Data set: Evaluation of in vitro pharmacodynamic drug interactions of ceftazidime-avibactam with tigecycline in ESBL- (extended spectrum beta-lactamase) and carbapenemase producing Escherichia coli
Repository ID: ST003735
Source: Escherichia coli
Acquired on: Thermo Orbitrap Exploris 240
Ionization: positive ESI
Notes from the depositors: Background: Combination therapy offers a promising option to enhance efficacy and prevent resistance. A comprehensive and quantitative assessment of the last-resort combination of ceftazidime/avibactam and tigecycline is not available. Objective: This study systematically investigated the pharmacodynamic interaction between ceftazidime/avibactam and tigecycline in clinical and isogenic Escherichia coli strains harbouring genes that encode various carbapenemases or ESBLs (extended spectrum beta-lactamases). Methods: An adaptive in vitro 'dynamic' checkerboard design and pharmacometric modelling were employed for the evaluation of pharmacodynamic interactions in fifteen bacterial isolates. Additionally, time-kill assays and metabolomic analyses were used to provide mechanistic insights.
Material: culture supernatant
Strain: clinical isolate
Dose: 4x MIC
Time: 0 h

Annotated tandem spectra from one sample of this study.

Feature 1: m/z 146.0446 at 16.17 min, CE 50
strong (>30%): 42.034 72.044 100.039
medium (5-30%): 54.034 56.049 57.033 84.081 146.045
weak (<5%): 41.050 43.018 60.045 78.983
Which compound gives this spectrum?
Ion formula C5H8NO4+; adduct and structure open. Likely class: Carboxylic acids and derivatives. Estimated probability 1.00.
Peak formulas, by exact mass: 42.034 C2H4N+; 43.018 C2H3O+; 54.034 C3H4N+ (loss of C2H4O4); 56.049 C3H6N+ (loss of C2H2O4); 57.033 C3H5O+ (loss of C2H3NO3); 72.044 C3H6NO+ (loss of C2H2O3); 100.039 C4H6NO2+ (loss of CH2O2); 146.045 precursor

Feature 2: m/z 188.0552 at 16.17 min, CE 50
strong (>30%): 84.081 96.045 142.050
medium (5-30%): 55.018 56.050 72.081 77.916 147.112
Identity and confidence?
Ion formula C7H10NO5+; adduct and structure open. Estimated probability 0.98.
Peak formulas, by exact mass: 55.018 C3H3O+; 56.050 C3H6N+; 72.081 C4H10N+; 96.045 C5H6NO+ (loss of C2H4O4); 142.050 C6H8NO3+ (loss of CH2O2)

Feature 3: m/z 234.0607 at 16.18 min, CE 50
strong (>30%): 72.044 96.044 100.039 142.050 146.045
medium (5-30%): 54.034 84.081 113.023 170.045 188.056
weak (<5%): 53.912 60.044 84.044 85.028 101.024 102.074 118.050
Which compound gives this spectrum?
Likely formula C8H11NO7 ([M+H]+, ion C8H12NO7+). Likely class: Carboxylic acids and derivatives. Estimated probability 0.97.
Peak formulas, by exact mass: 54.034 C3H4N+; 72.044 C3H6NO+; 84.081 C5H10N+; 85.028 C4H5O2+; 96.044 C5H6NO+; 100.039 C4H6NO2+; 101.024 C4H5O3+; 113.023 C5H5O3+; 142.050 C6H8NO3+ (loss of C2H4O4); 146.045 C5H8NO4+ (loss of C3H4O3); 170.045 C7H8NO4+ (loss of CH2O2 + H2O); 188.056 C7H10NO5+ (loss of CH2O2)

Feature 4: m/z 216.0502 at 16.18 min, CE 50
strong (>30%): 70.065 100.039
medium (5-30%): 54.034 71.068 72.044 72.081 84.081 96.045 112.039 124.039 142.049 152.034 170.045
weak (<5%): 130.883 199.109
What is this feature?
Ion formula C8H10NO6+; adduct and structure open. Likely class: Carboxylic acids and derivatives. Estimated probability 1.00.
Peak formulas, by exact mass: 54.034 C3H4N+; 70.065 C4H8N+; 72.044 C3H6NO+; 84.081 C5H10N+; 96.045 C5H6NO+; 100.039 C4H6NO2+; 112.039 C5H6NO2+; 124.039 C6H6NO2+ (loss of C2H4O4); 142.049 C6H8NO3+ (loss of C2H2O3); 152.034 C7H6NO3+ (loss of CH2O2 + H2O); 170.045 C7H8NO4+ (loss of CH2O2)
Ranked candidates for C8H9NO6 [M+H]+: 0.45 2-(2,5-dihydroxypyrrol-1-yl)butanedioic acid, O=C(O)CC(C(=O)O)n1c(O)ccc1O; 0.55 other

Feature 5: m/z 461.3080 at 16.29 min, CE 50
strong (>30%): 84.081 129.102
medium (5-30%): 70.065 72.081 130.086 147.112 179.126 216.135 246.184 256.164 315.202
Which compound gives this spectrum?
Likely formula C20H40N6O6 ([M+H]+, ion C20H41N6O6+). Likely class: Polypeptides. Estimated probability 0.99.
Peak formulas, by exact mass: 70.065 C4H8N+; 72.081 C4H10N+; 84.081 C5H10N+; 129.102 C6H13N2O+; 130.086 C6H12NO2+; 147.112 C6H15N2O2+; 216.135 C9H18N3O3+; 246.184 C14H22N4+•; 315.202 C14H27N4O4+
Ranked candidates for C20H40N6O6 [M+H]+: 0.19 CC(C)C(NC(=O)C(CCCCN)NC(=O)C(N)CO)C(=O)NC(CCCCN)C(=O)O (in silico); 0.81 other

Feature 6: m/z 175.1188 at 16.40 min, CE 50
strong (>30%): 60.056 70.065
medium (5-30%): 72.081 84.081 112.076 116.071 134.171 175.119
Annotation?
Ion formula C6H15N4O2+; adduct and structure open. Likely class: Carboxylic acids and derivatives. Estimated probability 1.00.
Peak formulas, by exact mass: 70.065 C4H8N+; 72.081 C4H10N+; 84.081 C5H10N+ (loss of CH5N3O2); 116.071 C5H10NO2+ (loss of CH5N3); 175.119 precursor

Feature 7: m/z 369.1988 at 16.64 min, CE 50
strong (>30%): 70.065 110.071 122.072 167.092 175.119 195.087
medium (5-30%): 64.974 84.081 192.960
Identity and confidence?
Ion formula C14H25N8O4+; adduct and structure open. Likely class: Polypeptides. Estimated probability 0.98.
Peak formulas, by exact mass: 70.065 C4H8N+; 84.081 C5H10N+; 110.071 C5H8N3+; 122.072 C6H8N3+; 167.092 C7H11N4O+; 175.119 C6H15N4O2+; 195.087 C8H11N4O2+

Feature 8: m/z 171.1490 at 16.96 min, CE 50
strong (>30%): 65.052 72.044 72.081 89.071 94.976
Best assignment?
Likely formula C9H18N2O ([M+H]+, ion C9H19N2O+). Estimated probability 0.92.
Peak formulas, by exact mass: 72.044 C3H6NO+ (loss of C6H13N); 72.081 C4H10N+ (loss of C5H9NO); 89.071 C3H9N2O+ (loss of C6H10)

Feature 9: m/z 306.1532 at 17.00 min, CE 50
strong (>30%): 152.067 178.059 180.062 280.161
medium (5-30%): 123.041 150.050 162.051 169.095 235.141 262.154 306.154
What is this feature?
Likely formula C12H21N5O3 ([M+Na]+, ion C12H21N5NaO3+). Likely class: Carboxylic acids and derivatives. Estimated probability 0.98.
Peak formulas, by exact mass: 123.041 C5H8NaO2+; 178.059 C6H9N3NaO2+; 180.062 C7H11NNaO3+; 235.141 C11H20N2NaO2+ (loss of CHN3O); 306.154 precursor
Ranked candidates for C12H21N5O3 [M+Na]+: 0.28 lysylhistidine, NCCCCC(N)C(=O)NC(Cc1cnc[nH]1)C(=O)O; 0.06 Histidinyl-Lysine, NCCCCC(NC(=O)C(N)Cc1c[nH]cn1)C(=O)O; 0.66 other

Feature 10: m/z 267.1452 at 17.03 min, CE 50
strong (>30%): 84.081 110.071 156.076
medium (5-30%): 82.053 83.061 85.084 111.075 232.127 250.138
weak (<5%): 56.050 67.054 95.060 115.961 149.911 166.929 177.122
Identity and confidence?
Likely formula C12H18N4O3 ([M+H]+, ion C12H19N4O3+). Likely class: Carboxylic acids and derivatives. Estimated probability 0.95.
Peak formulas, by exact mass: 83.061 C4H7N2+; 84.081 C5H10N+; 95.060 C5H7N2+; 110.071 C5H8N3+; 156.076 C6H10N3O2+
Ranked candidates for C12H18N4O3 [M+H]+: 0.19 O=C(O)C(Cc1cnc[nH]1)NC(=O)C1CCCCN1 (in silico); 0.81 other

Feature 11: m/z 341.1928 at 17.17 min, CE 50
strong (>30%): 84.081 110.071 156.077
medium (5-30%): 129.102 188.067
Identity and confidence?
Likely formula C14H24N6O4 ([M+H]+, ion C14H25N6O4+). Likely class: Polypeptides. Estimated probability 1.00.
Peak formulas, by exact mass: 84.081 C5H10N+; 110.071 C5H8N3+; 129.102 C6H13N2O+; 156.077 C6H10N3O2+; 188.067 C6H10N3O4+

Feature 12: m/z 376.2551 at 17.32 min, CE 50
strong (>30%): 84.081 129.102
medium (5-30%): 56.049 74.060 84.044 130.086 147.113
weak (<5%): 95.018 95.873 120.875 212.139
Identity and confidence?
Likely formula C16H33N5O5 ([M+H]+, ion C16H34N5O5+). Likely class: Polypeptides. Estimated probability 0.99.
Peak formulas, by exact mass: 56.049 C3H6N+; 74.060 C3H8NO+; 84.044 C4H6NO+; 84.081 C5H10N+; 129.102 C6H13N2O+; 130.086 C6H12NO2+; 147.113 C6H15N2O2+
Ranked candidates for C16H33N5O5 [M+H]+: 0.21 lysylthreonyllysine, CC(O)C(NC(=O)C(N)CCCCN)C(=O)NC(CCCCN)C(=O)O; 0.06 threonyllysyllysine, CC(O)C(N)C(=O)NC(CCCCN)C(=O)NC(CCCCN)C(=O)O; 0.73 other

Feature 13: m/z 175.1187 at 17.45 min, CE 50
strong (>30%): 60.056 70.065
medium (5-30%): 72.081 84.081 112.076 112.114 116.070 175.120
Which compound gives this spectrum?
Ion formula C6H15N4O2+; adduct and structure open. Likely class: Carboxylic acids and derivatives. Estimated probability 1.00.
Peak formulas, by exact mass: 70.065 C4H8N+; 72.081 C4H10N+; 84.081 C5H10N+ (loss of CH5N3O2); 116.070 C5H10NO2+ (loss of CH5N3); 175.120 precursor

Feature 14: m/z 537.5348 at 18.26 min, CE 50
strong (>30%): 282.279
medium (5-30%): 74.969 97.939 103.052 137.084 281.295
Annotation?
Ion formula C34H69N2O2+; adduct and structure open. Estimated probability 0.92.
Peak formulas, by exact mass: 281.295 C18H37N2+; 282.279 C18H36NO+
Ranked candidates for C34H68N2O2 [M+H]+: 0.46 N-[2-(hexadecanoylamino)ethyl]hexadecanamide, CCCCCCCCCCCCCCCC(=O)NCCNC(=O)CCCCCCCCCCCCCCC; 0.05 2-hexyl-N-[2-(2-hexyldecanoylamino)ethyl]decanamide, CCCCCCCCC(CCCCCC)C(=O)NCCNC(=O)C(CCCCCC)CCCCCCCC; 0.49 other

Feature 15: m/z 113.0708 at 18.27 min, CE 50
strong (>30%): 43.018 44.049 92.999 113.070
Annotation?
Ion formula C5H9N2O+; adduct and structure open. Estimated probability 0.96.
Peak formulas, by exact mass: 43.018 C2H3O+ (loss of C3H6N2); 44.049 C2H6N+ (loss of C3H3NO); 113.070 precursor

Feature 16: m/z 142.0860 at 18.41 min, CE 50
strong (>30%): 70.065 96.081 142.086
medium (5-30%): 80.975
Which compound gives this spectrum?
Ion formula C7H12NO2+; adduct and structure open. Estimated probability 0.99.
Peak formulas, by exact mass: 70.065 C4H8N+ (loss of C3H4O2); 96.081 C6H10N+ (loss of CH2O2); 142.086 precursor
Ranked candidates for C7H11NO2 [M+H]+: 0.05 ethenyl (2S)-pyrrolidine-2-carboxylate, C=COC(=O)C1CCCN1; 0.04 CC1OC(=O)C2CCCN12; 0.03 1-ethenylpyrrolidine-2-carboxylic acid, C=CN1CCCC1C(=O)O; 0.88 other

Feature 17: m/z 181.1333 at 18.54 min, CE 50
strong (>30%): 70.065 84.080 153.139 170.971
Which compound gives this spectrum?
Ion formula C10H17N2O+; adduct and structure open. Estimated probability 0.99.
Peak formulas, by exact mass: 70.065 C4H8N+; 84.080 C5H10N+ (loss of C5H7NO); 153.139 C9H17N2+ (loss of CO)

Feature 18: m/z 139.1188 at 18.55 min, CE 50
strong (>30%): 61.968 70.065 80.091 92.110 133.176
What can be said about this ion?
No confident match or formula.
